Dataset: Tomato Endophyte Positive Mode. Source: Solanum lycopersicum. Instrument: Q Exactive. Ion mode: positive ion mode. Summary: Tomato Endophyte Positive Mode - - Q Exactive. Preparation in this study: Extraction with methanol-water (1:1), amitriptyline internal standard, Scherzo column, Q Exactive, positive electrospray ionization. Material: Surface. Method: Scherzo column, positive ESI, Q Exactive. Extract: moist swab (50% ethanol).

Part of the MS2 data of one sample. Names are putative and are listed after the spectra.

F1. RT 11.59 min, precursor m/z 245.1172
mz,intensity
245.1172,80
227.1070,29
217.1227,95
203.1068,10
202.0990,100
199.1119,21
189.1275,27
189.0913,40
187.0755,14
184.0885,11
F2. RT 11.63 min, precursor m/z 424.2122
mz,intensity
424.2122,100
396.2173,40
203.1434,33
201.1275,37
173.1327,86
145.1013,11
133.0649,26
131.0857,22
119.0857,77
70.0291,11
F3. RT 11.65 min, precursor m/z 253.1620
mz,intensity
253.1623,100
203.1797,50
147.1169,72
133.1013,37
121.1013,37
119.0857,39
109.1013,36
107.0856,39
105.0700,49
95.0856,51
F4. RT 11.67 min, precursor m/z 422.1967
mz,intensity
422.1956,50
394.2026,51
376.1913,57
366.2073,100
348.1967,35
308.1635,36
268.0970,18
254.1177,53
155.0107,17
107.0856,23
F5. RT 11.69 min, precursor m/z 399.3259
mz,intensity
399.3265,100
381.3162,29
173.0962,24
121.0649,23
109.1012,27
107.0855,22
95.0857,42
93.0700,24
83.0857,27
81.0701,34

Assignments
F1 (245.1172): The ion is C15H17O3+.
Peak assignments: 184.0885 C13H12O+• | 187.0755 C12H11O2+ loss of C3H6O | 189.0913 C12H13O2+ loss of C3H4O | 189.1275 C13H17O+ loss of C2O2 | 199.1119 C14H15O+ loss of CH2O2 | 202.0990 C13H14O2+• | 203.1068 C13H15O2+ loss of C2H2O | 217.1227 C14H17O2+ loss of CO | 227.1070 C15H15O2+ loss of H2O | 245.1172 C15H17O3+ (precursor)
F2 (424.2122): Best ion formula, uncertain: C25H30NO5+. Confidence 0.77.
Peak assignments: 70.0291 C3H4NO+ | 119.0857 C9H11+ | 131.0857 C10H11+ | 133.0649 C9H9O+ | 145.1013 C11H13+ | 173.1327 C13H17+ | 201.1275 C14H17O+ | 203.1434 C14H19O+ | 396.2173 C24H30NO4+ loss of CO | 424.2122 C25H30NO5+ (precursor)
F3 (253.1620): Best ion formula, uncertain: C15H25OS+. Confidence 0.58.
Peak assignments: 95.0856 C7H11+ loss of C8H14OS | 105.0700 C8H9+ loss of C7H16OS | 107.0856 C8H11+ loss of C7H14OS | 109.1013 C8H13+ loss of C7H12OS | 119.0857 C9H11+ loss of C6H14OS | 121.1013 C9H13+ loss of C6H12OS | 133.1013 C10H13+ loss of C5H12OS | 147.1169 C11H15+ loss of C4H10OS | 203.1797 C15H23+ loss of H2OS | 253.1623 C15H25OS+ (precursor)
F4 (422.1967): The ion is C25H28NO5+.
Peak assignments: 107.0856 C8H11+ | 254.1177 C16H16NO2+ loss of C9H12O3 | 268.0970 C16H14NO3+ loss of C9H14O2 | 308.1635 C20H22NO2+ loss of C5H6O3 | 348.1967 C23H26NO2+ loss of C2H2O3 | 366.2073 C23H28NO3+ loss of C2O2 | 376.1913 C24H26NO3+ loss of CH2O2 | 394.2026 C24H28NO4+ loss of CO | 422.1956 C25H28NO5+ (precursor)
F5 (399.3259): The ion is C27H43O2+. Confidence 1.00.
Peak assignments: 81.0701 C6H9+ | 83.0857 C6H11+ | 93.0700 C7H9+ | 95.0857 C7H11+ | 107.0855 C8H11+ | 109.1012 C8H13+ | 121.0649 C8H9O+ | 173.0962 C12H13O+ | 381.3162 C27H41O+ loss of H2O | 399.3265 C27H43O2+ (precursor)
Candidates, with the chance of each: Calcitriol, C=C1C(=CC=C2CCCC3(C)C2CCC3C(C)CCCC(C)(C)O)CC(O)CC1O as [M+H-H2O]+, p=10% | CC(C)CCCC(C)C1CCC2C3CCC45OC4C(=O)C=CC5(C)C3CCC12C as [M+H]+, p=9% | 9,10-seco-5,7,10(19),22-cholestatetraene-1,3-diol, C=C1C(=CC=C2CCCC3(C)C2CCC3C(C)C=CCC(C)C)CC(O)CC1O as [M+H]+, p=8% | CC(C)CCCC(C)C1CCC2C3C=CC4=CC(=O)C(O)CC4(C)C3CCC12C as [M+H]+, p=7% | C=C1CC(O)(O)C(O)CC1=CC=C1CCCC2(C)C1CCC2C(C)CCCC(C)C as [M+H-H2O]+, p=6% | other, p=60%
